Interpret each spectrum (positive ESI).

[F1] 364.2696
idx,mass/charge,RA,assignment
1,364.270,14,C18H38NO6+ precursor
2,347.264,14,
3,346.260,100,C18H36NO5+
4,328.249,6,C18H34NO4+
Identity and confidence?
C18H38NO6+; most likely C18H37NO6 as [M+H]+. No structure assigned. RT 96 s.
Chance of each structure for C18H37NO6 [M+H]+: OCCCC(O)CCCCCCCCC(O)C1NC(CO)C(O)C1O, p=11%; OCCCC(O)C(O)CCCCCCCCC1NC(CO)C(O)C1O, p=4%; OCCCCC(O)CCCCCCCC(O)C1NC(CO)C(O)C1O (in silico), p=4%; something else, p=81%

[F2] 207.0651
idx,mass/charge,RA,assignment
1,207.065,100,C11H11O4+ precursor
2,179.072,8,
3,176.042,12,
4,175.039,87,C10H7O3+
5,157.041,4,
6,149.024,4,C8H5O3+
7,148.049,6,
8,147.044,39,C9H7O2+
9,132.019,9,
10,129.033,4,C9H5O+
11,119.049,32,C8H7O+
12,91.054,12,C7H7+
Identity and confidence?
Ion formula C11H11O4+; adduct and structure open. Class: Cinnamic acids and derivatives. RT 112 s.

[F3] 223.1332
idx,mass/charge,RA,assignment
1,223.134,28,C13H19O3+ precursor
2,205.123,23,C13H17O2+
3,187.112,16,C13H15O+
4,167.070,69,C9H11O3+
5,159.117,30,C12H15+
6,149.060,100,C9H9O2+
7,121.065,14,C8H9O+
8,119.085,20,C9H11+
9,113.025,18,
10,109.100,12,
11,97.064,12,C6H9O+
12,93.070,12,C7H9+
13,85.028,16,C4H5O2+
14,81.070,29,C6H9+
Best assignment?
Ion formula C13H19O3+; adduct and structure open. RT 109 s.

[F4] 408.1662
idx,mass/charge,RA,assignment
1,408.167,48,C20H26NO8+ precursor
2,284.108,6,
3,246.112,28,C14H16NO3+
4,229.108,8,
5,228.103,40,
6,186.054,5,
7,174.055,22,C10H8NO2+
8,163.058,6,
9,162.055,100,C9H8NO2+
10,158.083,6,
11,145.050,10,C6H9O4+
12,140.071,20,C7H10NO2+
13,112.077,13,
14,105.018,7,C3H5O4+
Identity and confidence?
C20H26NO8+; most likely C20H25NO8 as [M+H]+. No structure assigned. RT 106 s.

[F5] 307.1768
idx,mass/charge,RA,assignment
1,307.178,100,C15H23N4O3+ precursor
2,305.157,9,
3,290.149,3,C15H20N3O3+
4,178.057,7,
5,177.055,69,C10H9O3+
6,149.060,6,C9H9O2+
7,146.033,3,
8,145.029,28,C9H5O2+
9,131.129,9,C5H15N4+
10,117.034,6,C8H5O+
11,114.103,8,C5H12N3+
Identity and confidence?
Tentative: Feruloyl agmatine (C15H22N4O3, [M+H]+), COc1cc(C=CC(=O)NCCCCN=C(N)N)ccc1O, or a close isomer. RT 90 s.

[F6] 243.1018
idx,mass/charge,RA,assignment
1,243.103,100,C15H15O3+ precursor
2,229.085,8,C14H13O3+
3,201.055,28,C12H9O3+
4,197.059,10,
5,190.057,10,
6,189.055,100,C11H9O3+
7,187.037,12,
8,185.060,15,C12H9O2+
9,175.040,7,C10H7O3+
10,173.059,11,C11H9O2+
11,159.042,15,
12,145.066,8,
13,131.049,48,C9H7O+
14,86.097,10,
Best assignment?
Ion formula C15H15O3+; adduct and structure open. Class: Coumarins and derivatives. RT 94 s.

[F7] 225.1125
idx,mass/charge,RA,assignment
1,225.112,7,C12H17O4+ precursor
2,209.082,8,
3,206.125,5,
4,196.104,5,
5,195.101,34,C11H15O3+
6,189.132,5,
7,181.086,23,C10H13O3+
8,177.054,6,C10H9O3+
9,167.070,100,C9H11O3+
10,165.055,5,C9H9O3+
11,135.084,4,
12,124.047,5,
13,105.033,17,C7H5O+
14,98.974,4,
Identity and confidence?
Ion formula C12H17O4+; adduct and structure open. RT 100 s.
Chance of each structure for C12H16O4 [M+H]+: CCOc1cc(C2OCC(C)O2)ccc1O, p=18%; syringylacetone, COc1cc(CCC(C)=O)cc(OC)c1O, p=13%; something else, p=69%

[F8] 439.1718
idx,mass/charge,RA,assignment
1,439.172,100,C20H27N2O9+ precursor
2,408.131,4,
3,395.184,4,
4,202.087,9,C12H12NO2+
5,191.119,15,
6,161.079,9,
7,160.076,75,C10H10NO+
8,149.080,4,
9,148.076,25,C9H10NO+
10,146.060,3,C9H8NO+
11,127.039,4,C6H7O3+
Identity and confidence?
C20H27N2O9+; most likely C20H26N2O9 as [M+H]+. No structure assigned. RT 77 s.
Chance of each structure for C20H26N2O9 [M+H]+: CNCCc1c[nH]c2ccc(OC3OC(COC(=O)CC(=O)O)C(O)C(O)C3O)cc12 (in silico), p=18%; something else, p=82%

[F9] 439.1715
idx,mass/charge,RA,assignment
1,439.172,100,C20H27N2O9+ precursor
2,437.164,7,
3,408.133,6,
4,395.185,5,
5,364.141,3,C18H22NO7+
6,205.097,8,C11H13N2O2+
7,202.084,5,
8,191.118,11,C11H15N2O+
9,190.087,3,C11H12NO2+
10,161.079,8,
11,160.076,52,C10H10NO+
12,149.075,4,
13,148.076,19,C9H10NO+
14,127.039,6,C6H7O3+
Annotation?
C20H27N2O9+; most likely C20H26N2O9 as [M+H]+. No structure assigned. RT 78 s.
Chance of each structure for C20H26N2O9 [M+H]+: CNCCc1c[nH]c2ccc(OC3OC(COC(=O)CC(=O)O)C(O)C(O)C3O)cc12 (in silico), p=18%; something else, p=82%

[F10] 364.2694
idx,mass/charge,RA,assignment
1,364.269,14,C18H38NO6+ precursor
2,347.261,16,
3,346.260,100,C18H36NO5+
4,344.243,5,
5,328.249,9,C18H34NO4+
What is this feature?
C18H38NO6+; most likely C18H37NO6 as [M+H]+. No structure assigned. RT 97 s.
Chance of each structure for C18H37NO6 [M+H]+: OCCCC(O)CCCCCCCCC(O)C1NC(CO)C(O)C1O, p=11%; OCCCC(O)C(O)CCCCCCCCC1NC(CO)C(O)C1O, p=4%; OCCCCC(O)CCCCCCCC(O)C1NC(CO)C(O)C1O (in silico), p=4%; something else, p=81%

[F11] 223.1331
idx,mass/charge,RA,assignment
1,223.133,23,C13H19O3+ precursor
2,207.065,16,
3,206.128,16,
4,205.122,63,C13H17O2+
5,167.071,83,C9H11O3+
6,159.116,37,
7,149.060,100,C9H9O2+
8,123.119,24,
9,121.101,18,C9H13+
10,121.065,32,C8H9O+
11,113.022,31,
12,97.065,18,C6H9O+
13,85.028,23,C4H5O2+
14,81.070,36,C6H9+
Best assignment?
Ion formula C13H19O3+; adduct and structure open. RT 108 s.

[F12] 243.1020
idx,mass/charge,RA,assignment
1,243.103,100,C15H15O3+ precursor
2,215.072,9,
3,190.057,7,
4,189.056,76,C11H9O3+
5,187.040,30,C11H7O3+
6,177.055,12,C10H9O3+
7,175.039,13,C10H7O3+
8,173.061,7,C11H9O2+
9,159.044,10,C10H7O2+
10,132.055,6,
11,131.050,32,C9H7O+
12,129.069,10,C10H9+
13,122.092,6,
14,86.095,7,
Best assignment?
Ion formula C15H15O3+; adduct and structure open. RT 88 s.

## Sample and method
Organism or sample type: Citrus sinensis
Mass spectrometer: maXis 4G
Preparation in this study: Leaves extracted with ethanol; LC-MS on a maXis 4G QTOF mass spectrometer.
Material: leaf
Extract: ethanol
Method: maXis 4G LC-MS
Title: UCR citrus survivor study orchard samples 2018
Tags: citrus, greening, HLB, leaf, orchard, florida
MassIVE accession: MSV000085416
